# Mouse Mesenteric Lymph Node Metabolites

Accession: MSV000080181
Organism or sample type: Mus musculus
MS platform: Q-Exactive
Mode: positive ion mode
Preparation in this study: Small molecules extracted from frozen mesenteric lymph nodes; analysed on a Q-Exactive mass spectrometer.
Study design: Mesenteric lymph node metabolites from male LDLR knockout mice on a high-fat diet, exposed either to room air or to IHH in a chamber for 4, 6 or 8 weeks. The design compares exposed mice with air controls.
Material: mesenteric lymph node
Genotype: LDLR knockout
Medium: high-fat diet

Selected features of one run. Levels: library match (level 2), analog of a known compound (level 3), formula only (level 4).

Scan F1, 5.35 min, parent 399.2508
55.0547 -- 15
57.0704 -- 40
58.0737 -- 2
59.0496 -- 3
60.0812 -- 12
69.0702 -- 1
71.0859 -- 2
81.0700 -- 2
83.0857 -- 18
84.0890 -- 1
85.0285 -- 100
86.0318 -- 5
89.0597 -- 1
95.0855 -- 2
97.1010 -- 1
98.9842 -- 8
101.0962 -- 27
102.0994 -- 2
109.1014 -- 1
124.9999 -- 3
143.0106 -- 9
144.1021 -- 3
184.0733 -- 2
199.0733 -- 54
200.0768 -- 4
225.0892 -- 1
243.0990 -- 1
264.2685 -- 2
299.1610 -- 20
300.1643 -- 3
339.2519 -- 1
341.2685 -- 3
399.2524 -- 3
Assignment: Best structure, with high confidence: Tri(butoxyethyl)phosphate, CCCCOCCOP(=O)(OCCOCCCC)OCCOCCCC (C18H39O7P, [M+H]+). Likely class: Organic phosphoric acids and derivatives.
Chance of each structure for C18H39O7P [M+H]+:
- 93% Tri(butoxyethyl)phosphate, CCCCOCCOP(=O)(OCCOCCCC)OCCOCCCC
- 7% something else
Peak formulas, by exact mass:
- 55.0547 C4H7+
- 57.0704 C4H9+ from *CCCC
- 83.0857 C6H11+
- 85.0285 C4H5O2+
- 98.9842 H4O4P+
- 101.0962 C6H13O+ from *CCOCCCC
- 143.0106 C2H8O5P+
- 199.0733 C6H16O5P+
- 299.1610 C12H28O6P+ from *OP(=O)(OCCOCCCC)OCCOCCCC
- 399.2524 precursor

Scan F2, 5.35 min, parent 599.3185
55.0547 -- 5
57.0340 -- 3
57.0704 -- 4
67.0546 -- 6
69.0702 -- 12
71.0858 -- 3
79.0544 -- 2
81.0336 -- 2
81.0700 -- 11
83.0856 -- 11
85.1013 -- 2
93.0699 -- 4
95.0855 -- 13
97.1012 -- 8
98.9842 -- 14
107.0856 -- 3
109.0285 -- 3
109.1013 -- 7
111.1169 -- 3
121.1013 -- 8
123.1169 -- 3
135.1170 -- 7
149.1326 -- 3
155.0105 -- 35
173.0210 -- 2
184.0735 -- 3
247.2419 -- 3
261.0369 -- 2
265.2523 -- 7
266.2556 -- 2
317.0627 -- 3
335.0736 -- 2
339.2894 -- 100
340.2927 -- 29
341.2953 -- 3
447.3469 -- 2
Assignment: [M+H]+ of LPI 18:1, C27H51O12P.
Peak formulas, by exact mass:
- 55.0547 C4H7+
- 67.0546 C5H7+
- 69.0702 C5H9+
- 81.0700 C6H9+
- 83.0856 C6H11+
- 95.0855 C7H11+
- 97.1012 C7H13+
- 98.9842 H4O4P+
- 109.1013 C8H13+
- 121.1013 C9H13+
- 135.1170 C10H15+
- 155.0105 C3H8O5P+
- 265.2523 C18H33O+
- 339.2894 C21H39O3+

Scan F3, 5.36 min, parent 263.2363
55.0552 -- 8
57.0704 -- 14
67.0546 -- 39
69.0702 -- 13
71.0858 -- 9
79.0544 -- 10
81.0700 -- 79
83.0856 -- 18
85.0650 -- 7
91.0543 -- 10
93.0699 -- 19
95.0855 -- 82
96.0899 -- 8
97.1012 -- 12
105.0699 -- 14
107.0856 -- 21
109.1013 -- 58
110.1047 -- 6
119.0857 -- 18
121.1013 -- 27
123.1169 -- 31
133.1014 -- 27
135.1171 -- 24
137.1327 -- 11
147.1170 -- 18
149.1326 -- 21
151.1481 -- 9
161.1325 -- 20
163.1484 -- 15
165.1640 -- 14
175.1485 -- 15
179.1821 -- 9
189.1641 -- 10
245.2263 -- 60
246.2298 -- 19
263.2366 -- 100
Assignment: Ion formula C18H31O+; adduct and structure open. Likely class: Fatty Acyls.
Peak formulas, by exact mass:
- 55.0552 C4H7+
- 57.0704 C4H9+
- 67.0546 C5H7+
- 69.0702 C5H9+
- 71.0858 C5H11+
- 79.0544 C6H7+
- 81.0700 C6H9+
- 83.0856 C6H11+
- 85.0650 C5H9O+
- 91.0543 C7H7+
- 93.0699 C7H9+
- 95.0855 C7H11+
- 97.1012 C7H13+
- 105.0699 C8H9+
- 107.0856 C8H11+
- 109.1013 C8H13+
- 119.0857 C9H11+
- 121.1013 C9H13+
- 123.1169 C9H15+
- 133.1014 C10H13+
- 135.1171 C10H15+
- 137.1327 C10H17+
- 147.1170 C11H15+
- 149.1326 C11H17+
- 151.1481 C11H19+
- 161.1325 C12H17+
- 163.1484 C12H19+
- 165.1640 C12H21+
- 175.1485 C13H19+
- 189.1641 C14H21+
- 245.2263 C18H29+
- 263.2366 precursor

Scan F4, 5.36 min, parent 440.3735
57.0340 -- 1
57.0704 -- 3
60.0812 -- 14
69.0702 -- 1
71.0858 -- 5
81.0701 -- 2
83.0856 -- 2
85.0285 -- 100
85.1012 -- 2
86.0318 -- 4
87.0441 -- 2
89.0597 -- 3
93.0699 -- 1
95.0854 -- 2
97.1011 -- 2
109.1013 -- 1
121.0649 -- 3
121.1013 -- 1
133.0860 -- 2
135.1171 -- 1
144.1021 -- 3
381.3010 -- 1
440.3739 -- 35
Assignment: Lipid: CAR 19:1 (C26H49NO4, [M+H]+).
Peak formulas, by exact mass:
- 60.0812 C3H10N+
- 71.0858 C5H11+
- 85.0285 C4H5O2+
- 440.3739 precursor

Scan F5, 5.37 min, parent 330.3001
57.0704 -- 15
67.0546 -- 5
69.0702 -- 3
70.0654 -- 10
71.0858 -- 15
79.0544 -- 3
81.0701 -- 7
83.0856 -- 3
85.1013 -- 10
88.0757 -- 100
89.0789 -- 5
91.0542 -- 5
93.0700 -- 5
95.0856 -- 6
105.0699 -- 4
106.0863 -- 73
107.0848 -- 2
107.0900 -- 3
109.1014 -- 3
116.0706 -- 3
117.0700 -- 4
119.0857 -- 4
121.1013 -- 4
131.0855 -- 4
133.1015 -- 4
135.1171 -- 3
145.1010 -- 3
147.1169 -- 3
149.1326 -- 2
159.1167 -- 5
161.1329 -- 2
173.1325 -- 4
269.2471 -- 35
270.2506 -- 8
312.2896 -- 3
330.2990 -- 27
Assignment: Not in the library, but it fragments like Lauryl diethanolamide (CCCCCCCCCCCC(=O)N(CCO)CCO) offset by +42.0470 = +C3H6. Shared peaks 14, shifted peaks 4. Formula C19H39NO3, [M+H]+. Probably C3H6 more (longer chain); the site is not known. The scaffold is a hypothesis.
Peak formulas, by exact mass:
- 57.0704 C4H9+
- 67.0546 C5H7+
- 69.0702 C5H9+
- 70.0654 C4H8N+
- 71.0858 C5H11+
- 81.0701 C6H9+
- 83.0856 C6H11+
- 85.1013 C6H13+
- 88.0757 C4H10NO+
- 95.0856 C7H11+
- 106.0863 C4H12NO2+
- 109.1014 C8H13+
- 149.1326 C11H17+
- 269.2471 C17H33O2+
- 312.2896 C19H38NO2+
- 330.2990 precursor

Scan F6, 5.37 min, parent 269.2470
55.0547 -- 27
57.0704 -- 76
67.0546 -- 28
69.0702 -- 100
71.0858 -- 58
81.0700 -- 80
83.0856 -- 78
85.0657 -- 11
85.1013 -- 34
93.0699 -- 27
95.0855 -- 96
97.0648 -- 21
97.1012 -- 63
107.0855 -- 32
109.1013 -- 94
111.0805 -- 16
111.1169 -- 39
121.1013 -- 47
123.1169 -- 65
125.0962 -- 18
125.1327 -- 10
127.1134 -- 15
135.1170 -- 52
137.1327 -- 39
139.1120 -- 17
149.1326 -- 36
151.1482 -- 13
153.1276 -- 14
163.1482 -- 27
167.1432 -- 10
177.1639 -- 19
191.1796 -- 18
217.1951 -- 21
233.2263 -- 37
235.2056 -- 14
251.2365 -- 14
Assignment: Ion formula C17H33O2+; adduct and structure open. May be an in-source fragment of F5.
Peak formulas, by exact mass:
- 55.0547 C4H7+
- 57.0704 C4H9+
- 67.0546 C5H7+
- 69.0702 C5H9+
- 71.0858 C5H11+
- 81.0700 C6H9+
- 83.0856 C6H11+
- 85.0657 C5H9O+
- 85.1013 C6H13+
- 93.0699 C7H9+
- 95.0855 C7H11+
- 97.0648 C6H9O+
- 97.1012 C7H13+
- 107.0855 C8H11+
- 109.1013 C8H13+
- 111.0805 C7H11O+
- 111.1169 C8H15+
- 121.1013 C9H13+
- 123.1169 C9H15+
- 125.0962 C8H13O+
- 125.1327 C9H17+
- 135.1170 C10H15+
- 137.1327 C10H17+
- 139.1120 C9H15O+
- 151.1482 C11H19+
- 153.1276 C10H17O+
- 167.1432 C11H19O+
- 191.1796 C14H23+
- 217.1951 C16H25+
- 233.2263 C17H29+
- 235.2056 C16H27O+
- 251.2365 C17H31O+

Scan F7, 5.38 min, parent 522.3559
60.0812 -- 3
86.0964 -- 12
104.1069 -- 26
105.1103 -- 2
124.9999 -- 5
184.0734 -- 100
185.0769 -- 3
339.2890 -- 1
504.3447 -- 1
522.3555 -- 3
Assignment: lysophosphatidylcholine; LPC 18:1; C26H52NO7P; [M+H]+.
Peak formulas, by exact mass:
- 86.0964 C5H12N+
- 104.1069 C5H14NO+
- 124.9999 C2H6O4P+
- 184.0734 C5H15NO4P+
- 522.3555 precursor

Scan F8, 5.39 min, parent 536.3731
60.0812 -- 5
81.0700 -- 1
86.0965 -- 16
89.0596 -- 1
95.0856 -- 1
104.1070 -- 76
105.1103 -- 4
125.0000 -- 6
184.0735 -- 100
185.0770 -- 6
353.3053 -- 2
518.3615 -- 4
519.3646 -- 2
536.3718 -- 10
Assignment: Fragments are those of a lysophosphatidylcholine. Mass fits LPC 19:1, C27H54NO7P, as [M+H]+.
Peak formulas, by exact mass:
- 60.0812 C3H10N+
- 86.0965 C5H12N+
- 104.1070 C5H14NO+
- 125.0000 C2H6O4P+
- 184.0735 C5H15NO4P+
- 536.3718 precursor

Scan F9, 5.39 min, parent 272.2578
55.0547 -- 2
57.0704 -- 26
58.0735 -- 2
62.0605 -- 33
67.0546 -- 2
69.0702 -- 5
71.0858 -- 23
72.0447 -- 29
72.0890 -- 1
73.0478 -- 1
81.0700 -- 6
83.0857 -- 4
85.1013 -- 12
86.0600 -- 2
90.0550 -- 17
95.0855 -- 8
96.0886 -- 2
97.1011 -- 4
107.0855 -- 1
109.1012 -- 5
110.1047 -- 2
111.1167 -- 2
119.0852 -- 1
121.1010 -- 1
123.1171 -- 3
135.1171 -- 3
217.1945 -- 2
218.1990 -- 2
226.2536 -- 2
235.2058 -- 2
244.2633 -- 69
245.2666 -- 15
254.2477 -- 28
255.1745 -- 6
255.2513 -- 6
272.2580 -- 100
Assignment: [M+H]+ of NAE 14:0, C16H33NO2 (rule-based lipid annotation).
Peak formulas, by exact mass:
- 57.0704 C4H9+
- 62.0605 C2H8NO+
- 69.0702 C5H9+
- 71.0858 C5H11+
- 72.0447 C3H6NO+
- 81.0700 C6H9+
- 83.0857 C6H11+
- 85.1013 C6H13+
- 90.0550 C3H8NO2+
- 95.0855 C7H11+
- 97.1011 C7H13+
- 109.1012 C8H13+
- 244.2633 C15H34NO+
- 254.2477 C16H32NO+
- 272.2580 precursor

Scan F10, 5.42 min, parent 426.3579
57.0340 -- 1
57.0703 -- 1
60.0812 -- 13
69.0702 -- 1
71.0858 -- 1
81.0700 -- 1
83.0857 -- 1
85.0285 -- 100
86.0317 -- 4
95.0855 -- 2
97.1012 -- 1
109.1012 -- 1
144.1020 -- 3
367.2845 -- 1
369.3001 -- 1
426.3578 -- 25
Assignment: Ion formula C25H48NO4+; adduct and structure open. Likely class: Fatty Acyls.
Peak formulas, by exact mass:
- 60.0812 C3H10N+
- 85.0285 C4H5O2+
- 426.3578 precursor

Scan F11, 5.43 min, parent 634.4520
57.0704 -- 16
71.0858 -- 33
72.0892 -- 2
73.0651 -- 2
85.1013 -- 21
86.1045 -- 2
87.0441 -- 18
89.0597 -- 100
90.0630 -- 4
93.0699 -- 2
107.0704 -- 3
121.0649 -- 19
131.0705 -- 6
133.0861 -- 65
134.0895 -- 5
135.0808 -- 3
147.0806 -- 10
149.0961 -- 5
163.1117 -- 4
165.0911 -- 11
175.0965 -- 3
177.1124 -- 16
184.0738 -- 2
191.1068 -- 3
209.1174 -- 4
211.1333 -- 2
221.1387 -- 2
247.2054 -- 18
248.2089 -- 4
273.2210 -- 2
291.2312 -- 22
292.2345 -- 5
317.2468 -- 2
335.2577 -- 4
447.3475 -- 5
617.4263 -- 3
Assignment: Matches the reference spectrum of Nonoxynol-9. Formula C33H60O10, ion [M+NH4]+, structure CCCCCCCCCc1ccc(OCCOCCOCCOCCOCCOCCOCCOCCOCCO)cc1. Belongs to Benzenoids / Phenol ethers.
Peak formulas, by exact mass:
- 57.0704 C4H9+ from *CCCC
- 71.0858 C5H11+ from *CCCCC
- 85.1013 C6H13+ from *CCCCCC
- 87.0441 C4H7O2+
- 89.0597 C4H9O2+ from *CCOCCO
- 93.0699 C7H9+
- 107.0704 C4H11O3+ from *OCCOCCO
- 121.0649 C8H9O+
- 131.0705 C6H11O3+
- 133.0861 C6H13O3+ from *CCOCCOCCO
- 135.0808 C9H11O+
- 147.0806 C10H11O+
- 149.0961 C10H13O+
- 163.1117 C11H15O+
- 165.0911 C10H13O2+
- 175.0965 C8H15O4+
- 177.1124 C8H17O4+ from *CCOCCOCCOCCO
- 191.1068 C12H15O2+
- 209.1174 C12H17O3+
- 211.1333 C12H19O3+
- 221.1387 C10H21O5+ from *CCOCCOCCOCCOCCO
- 247.2054 C17H27O+ from *CCOc1ccc(CCCCCCCCC)cc1
- 273.2210 C19H29O+
- 291.2312 C19H31O2+ from *CCOCCOc1ccc(CCCCCCCCC)cc1
- 335.2577 C21H35O3+ from *CCOCCOCCOc1ccc(CCCCCCCCC)cc1
- 617.4263 C33H61O10+

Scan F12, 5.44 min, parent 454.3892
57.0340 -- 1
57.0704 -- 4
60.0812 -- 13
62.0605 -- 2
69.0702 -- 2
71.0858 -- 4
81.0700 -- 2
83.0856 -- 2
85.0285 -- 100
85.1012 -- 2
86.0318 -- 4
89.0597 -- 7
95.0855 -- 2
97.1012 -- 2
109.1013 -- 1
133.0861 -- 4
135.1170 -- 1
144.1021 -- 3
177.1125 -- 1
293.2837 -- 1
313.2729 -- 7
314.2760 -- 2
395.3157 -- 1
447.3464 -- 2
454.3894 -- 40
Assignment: Lipid: CAR 20:1 (C27H51NO4, [M+H]+).
Peak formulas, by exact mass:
- 57.0704 C4H9+
- 60.0812 C3H10N+
- 85.0285 C4H5O2+
- 313.2729 C19H37O3+
- 454.3894 precursor

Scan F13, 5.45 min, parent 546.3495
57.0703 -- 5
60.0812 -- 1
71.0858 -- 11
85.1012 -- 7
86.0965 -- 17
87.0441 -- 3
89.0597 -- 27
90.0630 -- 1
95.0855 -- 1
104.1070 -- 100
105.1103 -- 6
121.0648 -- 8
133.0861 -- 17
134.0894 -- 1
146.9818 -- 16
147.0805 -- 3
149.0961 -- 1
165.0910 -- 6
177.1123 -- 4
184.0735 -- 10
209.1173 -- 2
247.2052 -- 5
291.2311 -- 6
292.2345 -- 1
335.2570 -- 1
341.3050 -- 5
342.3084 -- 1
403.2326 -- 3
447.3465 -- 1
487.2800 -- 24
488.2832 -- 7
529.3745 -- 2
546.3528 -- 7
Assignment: Level 3: C26H54NO7P | [M+Na]+ | LPC 18:0 or isomer. Belongs to lysophosphatidylcholine.
Peak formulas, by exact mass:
- 57.0703 C4H9+
- 60.0812 C3H10N+
- 71.0858 C5H11+
- 85.1012 C6H13+
- 86.0965 C5H12N+
- 95.0855 C7H11+
- 104.1070 C5H14NO+
- 146.9818 C2H5NaO4P+
- 341.3050 C21H41O3+
- 487.2800 C23H45NaO7P+
- 546.3528 precursor

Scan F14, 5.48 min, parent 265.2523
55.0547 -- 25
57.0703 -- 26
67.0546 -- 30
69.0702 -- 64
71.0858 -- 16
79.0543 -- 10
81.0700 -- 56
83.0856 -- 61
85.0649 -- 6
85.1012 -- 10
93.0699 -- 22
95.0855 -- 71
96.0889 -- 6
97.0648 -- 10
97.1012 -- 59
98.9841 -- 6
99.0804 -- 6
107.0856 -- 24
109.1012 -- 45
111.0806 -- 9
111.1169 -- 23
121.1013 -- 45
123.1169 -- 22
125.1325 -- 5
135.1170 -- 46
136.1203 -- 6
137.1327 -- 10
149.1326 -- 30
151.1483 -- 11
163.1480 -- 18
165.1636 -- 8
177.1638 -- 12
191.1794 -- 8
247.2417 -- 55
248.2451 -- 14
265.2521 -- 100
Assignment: Ion formula C18H33O+; adduct and structure open. Likely class: Fatty Acyls.
Peak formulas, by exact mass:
- 55.0547 C4H7+
- 57.0703 C4H9+
- 67.0546 C5H7+
- 69.0702 C5H9+
- 71.0858 C5H11+
- 79.0543 C6H7+
- 81.0700 C6H9+
- 83.0856 C6H11+
- 85.0649 C5H9O+
- 85.1012 C6H13+
- 93.0699 C7H9+
- 95.0855 C7H11+
- 97.0648 C6H9O+
- 97.1012 C7H13+
- 99.0804 C6H11O+
- 107.0856 C8H11+
- 109.1012 C8H13+
- 111.0806 C7H11O+
- 111.1169 C8H15+
- 121.1013 C9H13+
- 123.1169 C9H15+
- 125.1325 C9H17+
- 135.1170 C10H15+
- 137.1327 C10H17+
- 149.1326 C11H17+
- 151.1483 C11H19+
- 163.1480 C12H19+
- 165.1636 C12H21+
- 177.1638 C13H21+
- 191.1794 C14H23+
- 247.2417 C18H31+
- 265.2521 precursor

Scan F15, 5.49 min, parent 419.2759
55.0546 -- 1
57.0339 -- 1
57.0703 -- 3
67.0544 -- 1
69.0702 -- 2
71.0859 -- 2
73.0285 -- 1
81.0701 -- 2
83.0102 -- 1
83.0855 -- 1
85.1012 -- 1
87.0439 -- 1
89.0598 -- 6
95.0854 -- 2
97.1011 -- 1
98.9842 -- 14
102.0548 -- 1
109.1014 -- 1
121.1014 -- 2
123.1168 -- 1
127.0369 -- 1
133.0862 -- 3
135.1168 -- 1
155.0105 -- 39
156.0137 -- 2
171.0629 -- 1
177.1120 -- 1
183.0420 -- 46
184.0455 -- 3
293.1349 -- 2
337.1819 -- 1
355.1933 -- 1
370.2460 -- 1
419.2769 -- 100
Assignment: Ion C23H40NaO5+, likely [M+Na]+ of C23H40O5; structure open. Another ion of the same compound would help confirm this.
Peak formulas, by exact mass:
- 57.0703 C4H9+
- 71.0859 C5H11+
- 95.0854 C7H11+
- 293.1349 C14H22NaO5+
- 419.2769 precursor

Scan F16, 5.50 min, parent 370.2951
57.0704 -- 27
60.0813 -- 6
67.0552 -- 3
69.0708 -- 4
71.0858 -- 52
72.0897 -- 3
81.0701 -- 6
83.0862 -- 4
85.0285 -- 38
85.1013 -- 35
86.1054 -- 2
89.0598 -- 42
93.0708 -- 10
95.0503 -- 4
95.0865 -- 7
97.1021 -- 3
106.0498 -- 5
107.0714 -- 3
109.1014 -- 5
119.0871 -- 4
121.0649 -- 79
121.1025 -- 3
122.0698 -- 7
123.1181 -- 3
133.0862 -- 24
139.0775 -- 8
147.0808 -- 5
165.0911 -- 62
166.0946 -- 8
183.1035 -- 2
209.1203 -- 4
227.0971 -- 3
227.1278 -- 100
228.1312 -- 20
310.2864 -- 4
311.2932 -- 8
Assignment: Ion formula C21H40NO4+; adduct and structure open.
Peak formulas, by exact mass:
- 57.0704 C4H9+
- 69.0708 C5H9+
- 71.0858 C5H11+
- 81.0701 C6H9+
- 85.0285 C4H5O2+
- 85.1013 C6H13+
- 93.0708 C7H9+
- 95.0503 C6H7O+
- 95.0865 C7H11+
- 109.1014 C8H13+
- 121.0649 C8H9O+
- 147.0808 C10H11O+
- 165.0911 C10H13O2+
- 227.1278 C12H19O4+
- 311.2932 C20H39O2+

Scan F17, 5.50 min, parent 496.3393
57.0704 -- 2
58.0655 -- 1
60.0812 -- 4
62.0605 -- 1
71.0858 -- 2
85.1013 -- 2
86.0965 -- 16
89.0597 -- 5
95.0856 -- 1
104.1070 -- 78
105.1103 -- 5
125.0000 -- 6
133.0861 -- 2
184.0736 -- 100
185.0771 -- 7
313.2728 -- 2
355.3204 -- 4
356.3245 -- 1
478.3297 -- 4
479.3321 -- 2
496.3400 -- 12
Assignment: Lipid: LPC 16:0 (C24H50NO7P, [M+H]+).
Peak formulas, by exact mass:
- 60.0812 C3H10N+
- 86.0965 C5H12N+
- 104.1070 C5H14NO+
- 125.0000 C2H6O4P+
- 184.0736 C5H15NO4P+
- 478.3297 C24H49NO6P+
- 496.3400 precursor

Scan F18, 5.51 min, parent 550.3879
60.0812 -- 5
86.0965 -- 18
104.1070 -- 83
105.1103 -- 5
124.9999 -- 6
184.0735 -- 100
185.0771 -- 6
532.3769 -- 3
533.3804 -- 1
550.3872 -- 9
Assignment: Level 3: LPC 20:1 | C28H56NO7P | [M+H]+.
Peak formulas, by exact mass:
- 60.0812 C3H10N+
- 86.0965 C5H12N+
- 104.1070 C5H14NO+
- 124.9999 C2H6O4P+
- 184.0735 C5H15NO4P+
- 550.3872 precursor
